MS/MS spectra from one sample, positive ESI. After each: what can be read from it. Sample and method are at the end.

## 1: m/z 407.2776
143.087 (6, C11H11+), 145.102 (6, C11H13+), 147.116 (10, C11H15+), 159.120 (6), 182.109 (7), 183.119 (5), 185.131 (6), 197.132 (11, C15H17+), 199.147 (9, C15H19+), 212.152 (5), 213.166 (10, C16H21+ loss of C8H18O5), 225.156 (5), 227.143 (7), 231.176 (5, C16H23O+ loss of C8H16O4), 243.140 (25), 245.151 (8), 261.030 (5), 307.239 (18), 308.248 (8), 325.209 (5), 335.236 (12, C24H31O+ loss of H8O4), 353.247 (100, C24H33O2+ loss of 3 H2O), 354.251 (16), 371.258 (33, C24H35O3+ loss of 2 H2O), 372.259 (10), 389.268 (39, C24H37O4+ loss of H2O), 390.263 (8), 407.282 (16, precursor)
ID: Level 3: C24H38O5 | [M+H]+ | 3-alpha-7-beta-12-keto or isomer | OC(=O)CCC(C)C1CCC2C3C(O)CC4CC(O)CCC4(C)C3CC(=O)C12C. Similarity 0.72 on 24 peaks. RT 4.2 min.

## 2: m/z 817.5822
213.164 (4, C16H21+), 245.154 (5, C16H21O2+), 337.253 (4, C24H33O+), 355.264 (100, C24H35O2+), 356.267 (24), 357.271 (3), 373.274 (56, C24H37O3+), 374.277 (16), 391.284 (5, C24H39O4+), 799.573 (6, C48H79O9+ loss of H2O), 800.573 (3), 817.583 (20, precursor)
ID: Ion formula probably C48H81O10+. RT 4.5 min.

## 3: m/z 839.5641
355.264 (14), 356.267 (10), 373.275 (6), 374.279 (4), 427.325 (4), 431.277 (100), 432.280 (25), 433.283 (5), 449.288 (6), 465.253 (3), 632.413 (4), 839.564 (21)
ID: Ion formula C48H80NaO10+; adduct and structure open. Class: Steroids and steroid derivatives. RT 4.5 min.

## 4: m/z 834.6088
213.165 (4, C16H21+), 245.154 (4, C16H21O2+), 337.252 (4, C24H33O+), 355.264 (100, C24H35O2+), 356.267 (22), 357.267 (4), 373.274 (52, C24H37O3+), 374.278 (15), 391.286 (5, C24H39O4+), 426.322 (45, C24H44NO5+), 427.326 (12), 431.277 (93), 432.281 (12), 449.287 (8), 465.252 (6, C25H37O8+), 632.414 (6, C36H58NO8+), 632.915 (5), 817.582 (23, C48H81O10+ loss of NH3), 818.587 (15, C47H80NO10+ loss of CH4), 819.591 (4), 834.609 (3, precursor)
ID: Ion formula C48H84NO10+; adduct and structure open. Class: Steroids and steroid derivatives. RT 4.5 min.

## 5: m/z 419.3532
81.069 (7, C6H9+), 83.087 (7, C6H11+), 93.075 (8), 95.088 (11), 99.078 (10), 109.101 (8, C8H13+), 121.101 (13, C9H13+), 145.103 (12, C11H13+), 147.116 (24, C11H15+), 149.137 (12), 159.122 (12), 161.139 (13), 162.138 (9), 164.152 (7), 175.151 (9), 178.171 (8), 201.168 (15), 215.177 (8), 256.217 (9), 257.227 (8, C19H29+ loss of C8H18O3), 273.223 (14, C19H29O+ loss of C8H18O2), 357.280 (7, C24H37O2+ loss of C3H10O), 365.321 (12, C27H41+ loss of 3 H2O), 383.332 (100, C27H43O+ loss of 2 H2O), 384.308 (8), 401.341 (40, C27H45O2+ loss of H2O), 402.355 (12), 403.369 (7)
ID: Ion formula C27H47O3+; adduct and structure open. Class: Steroids and steroid derivatives. RT 5.2 min.
Ranked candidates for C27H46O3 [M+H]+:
  0.15 CC(C)C(=O)CCC(C)C1CCC2C3CC(O)C4CC(O)CCC4(C)C3CCC12C
  0.08 CCC1C(O)C2C3CCC(C(C)CCC(C)=O)C3(C)CCC2C2(C)CCC(O)CC12
  0.03 20,22-dihydroxycholesterol, CC(C)CCC(O)C(C)(O)C1CCC2C3CC=C4CC(O)CCC4(C)C3CCC21C
  0.03 cholestan-6-oxo-3,5-diol (LMST01010126), CC(C)CCCC(C)C1CCC2C3CC(=O)C4(O)CC(O)CCC4(C)C3CCC12C
  0.71 other

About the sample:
Organism: Homo sapiens
MS platform: impact
Sample metadata: method: C18 reverse phase, ESI positive, Maxis Impact HD; time: day 24; extract: ethanol-water (9:1); clinical group: healthy; material: feces
Data set: Malawi Legume Study
